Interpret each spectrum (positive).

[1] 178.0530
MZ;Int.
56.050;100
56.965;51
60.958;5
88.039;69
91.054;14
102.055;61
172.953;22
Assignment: Composition C6H12NO3S+; not identified further. Likely class: Carboxylic acids and derivatives. Elutes at 92 s.
Fragment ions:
102.055 C4H8NO2+
88.039 C3H6NO2+
56.050 C3H6N+
Candidates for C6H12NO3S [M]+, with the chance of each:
C[S+](C=O)CCC(N)C(=O)O (in silico), p=16%
other, p=84%

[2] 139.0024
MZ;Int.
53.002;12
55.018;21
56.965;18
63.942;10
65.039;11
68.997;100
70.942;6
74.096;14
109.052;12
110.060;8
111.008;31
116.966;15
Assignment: Composition C6H3O4+; not identified further. Elutes at 102 s.
Fragment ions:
111.008 C5H3O3+
68.997 C3HO2+
55.018 C3H3O+
53.002 C3HO+

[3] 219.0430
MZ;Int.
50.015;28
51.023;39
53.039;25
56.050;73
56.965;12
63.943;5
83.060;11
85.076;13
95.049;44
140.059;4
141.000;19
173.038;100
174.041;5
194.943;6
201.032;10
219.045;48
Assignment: C7H11N2O4S+ fits the precursor and fragments; [M+H]+ of C7H10N2O4S. Structure not assigned. Elutes at 213 s.
Fragment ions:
219.045 C7H11N2O4S+ (precursor)
201.032 C7H9N2O3S+
173.038 C6H9N2O2S+
141.000 C6H5O2S+
95.049 C6H7O+
85.076 C4H9N2+
83.060 C4H7N2+
56.050 C3H6N+
53.039 C4H5+
51.023 C4H3+
50.015 C4H2+•

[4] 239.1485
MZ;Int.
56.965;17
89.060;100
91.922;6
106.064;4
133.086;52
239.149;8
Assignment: Composition C10H23O6+; not identified further. May be an in-source fragment. Elutes at 250 s.
Fragment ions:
239.149 C10H23O6+ (precursor)
133.086 C6H13O3+
89.060 C4H9O2+

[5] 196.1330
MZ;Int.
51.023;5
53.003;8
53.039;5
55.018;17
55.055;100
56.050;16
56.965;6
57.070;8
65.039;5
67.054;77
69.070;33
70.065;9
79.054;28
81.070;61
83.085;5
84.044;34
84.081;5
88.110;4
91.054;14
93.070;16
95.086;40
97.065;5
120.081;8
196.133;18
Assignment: Composition C11H18NO2+; not identified further. Elutes at 264 s.
Fragment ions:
196.133 C11H18NO2+ (precursor)
120.081 C8H10N+
97.065 C6H9O+
95.086 C7H11+
93.070 C7H9+
91.054 C7H7+
84.081 C5H10N+
84.044 C4H6NO+
83.085 C6H11+
81.070 C6H9+
79.054 C6H7+
70.065 C4H8N+
69.070 C5H9+
67.054 C5H7+
65.039 C5H5+
57.070 C4H9+
56.050 C3H6N+
55.055 C4H7+
55.018 C3H3O+
53.039 C4H5+
53.003 C3HO+
51.023 C4H3+

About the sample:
Sample origin: Homo sapiens
Mass spectrometer: Q Exactive
Clinical group: first episode psychosis
Material: plasma
Data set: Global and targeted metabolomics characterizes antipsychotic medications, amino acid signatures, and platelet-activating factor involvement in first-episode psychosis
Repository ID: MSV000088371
